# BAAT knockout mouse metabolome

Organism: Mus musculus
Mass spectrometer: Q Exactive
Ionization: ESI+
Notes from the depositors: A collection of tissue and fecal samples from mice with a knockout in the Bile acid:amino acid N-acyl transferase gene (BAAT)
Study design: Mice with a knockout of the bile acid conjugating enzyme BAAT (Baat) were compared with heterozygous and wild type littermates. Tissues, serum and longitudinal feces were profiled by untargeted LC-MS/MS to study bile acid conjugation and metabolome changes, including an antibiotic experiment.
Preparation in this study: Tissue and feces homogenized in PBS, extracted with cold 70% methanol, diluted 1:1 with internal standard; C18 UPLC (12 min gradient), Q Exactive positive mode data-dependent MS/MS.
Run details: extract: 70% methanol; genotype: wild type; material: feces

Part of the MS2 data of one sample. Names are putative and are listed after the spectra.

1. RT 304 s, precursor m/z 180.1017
Minor:
106.065 [C7H8N+ loss of C3H6O2], 107.073 [C7H9N+•], 108.081, 110.096, 134.096 [C9H12N+ loss of CH2O2], 138.091 [C8H12NO+ loss of C2H2O]
Intermediate:
162.091 [C10H12NO+ loss of H2O]
Dominant:
120.081 [C8H10N+ loss of C2H4O2], 121.088 [C8H11N+•], 180.102 [C10H14NO2+ (precursor)]
2. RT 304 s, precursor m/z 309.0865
Minor:
97.065, 109.101, 180.080 [C13H10N+ loss of C4H3NO4]
Intermediate:
55.054, 57.034 [C3H5O+], 67.054 [C5H7+], 69.070, 79.054 [C6H7+], 81.070, 93.070, 95.085, 99.080, 105.070, 107.086, 117.091, 121.101, 123.080, 205.075 [C14H9N2+ loss of C3H4O4], 207.091 [C14H11N2+ loss of C3H2O4], 234.078, 235.086 [C15H11N2O+ loss of C2H2O3], 273.185, 281.091 [C16H13N2O3+ loss of CO], 291.195
Dominant:
59.049, 206.083 [C14H10N2+•], 263.081 [C16H11N2O2+ loss of CH2O2], 309.087 [C17H13N2O4+ (precursor)]
3. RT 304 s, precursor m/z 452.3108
Minor:
55.054, 57.070, 67.054, 69.070, 79.054, 81.070, 83.085, 93.070, 95.085, 111.055, 112.087 [C5H10N3+], 121.101, 124.039
Intermediate:
83.060 [C4H7N2+], 93.045 [C5H5N2+], 95.060 [C5H7N2+], 406.306 [C23H40N3O3+ loss of CH2O2]
Dominant:
110.071 [C5H8N3+], 156.077 [C6H10N3O2+], 452.311 [C24H42N3O5+ (precursor)]
4. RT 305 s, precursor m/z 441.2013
Minor:
72.081, 84.081, 291.134 [C15H19N2O4+ loss of C9H10O2], 441.199 [C24H29N2O6+ (precursor)]
Intermediate:
89.038, 117.033 [C8H5O+], 149.060 [C9H9O2+]
Dominant:
145.028 [C9H5O2+], 177.054 [C10H9O3+], 265.154 [C14H21N2O3+ loss of C10H8O3]
5. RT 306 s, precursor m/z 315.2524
Intermediate:
57.070 [C4H9+ from *CCCC], 79.054 [C6H7+], 83.049 [C5H7O+], 91.054 [C7H7+], 97.065 [C6H9O+], 97.101 [C7H13+], 105.070 [C8H9+], 107.085 [C8H11+], 109.101 [C8H13+], 111.117 [C8H15+], 123.117, 131.086 [C10H11+ loss of C8H24O4], 135.080, 147.116, 149.095 [C10H13O+ loss of C8H22O3], 167.107 [C10H15O2+ loss of C8H20O2], 185.117 [C10H17O3+ loss of C8H18O], 297.124
Dominant:
55.054 [C4H7+], 67.054 [C5H7+], 69.070 [C5H9+], 81.070 [C6H9+], 93.070 [C7H9+], 95.086 [C7H11+], 121.101 [C9H13+ loss of C9H22O4], 139.111 [C9H15O+ loss of C9H20O3], 203.127 [C10H19O4+ loss of C8H16], 259.190 [C14H27O4+ from *OC(=O)CCCCCCCCC(=O)OCCCC]

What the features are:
1 (180.1017): The ion is C10H14NO2+. Possibly formed in the source.
2 (309.0865): The ion is C17H13N2O4+. Estimated probability 1.00.
3 (452.3108): C24H42N3O5+; most likely C24H41N3O5 as [M+H]+. No structure assigned. Estimated probability 0.92.
Ranked candidates for C24H41N3O5 [M+H]+: O=C(O)CCCCCCCCCCCCCCCCC(=O)NC(Cc1cnc[nH]1)C(=O)O (in silico) (9%); O=C(CCCCCCCC1OC1CCCCCCCCO)NC(Cc1cnc[nH]1)C(=O)O (in silico) (5%); other (86%)
4 (441.2013): C24H28N2O6, [M+H]+: Diferuloyl putrescine or an isomer (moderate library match). C(=Cc1ccc(O)c(OC)c1)C(=O)NCCCCNC(=O)C=Cc1ccc(O)c(OC)c1
5 (315.2524): Putatively Dibutyl sebacate (C18H34O4, [M+H]+): CCCCOC(=O)CCCCCCCCC(=O)OCCCC
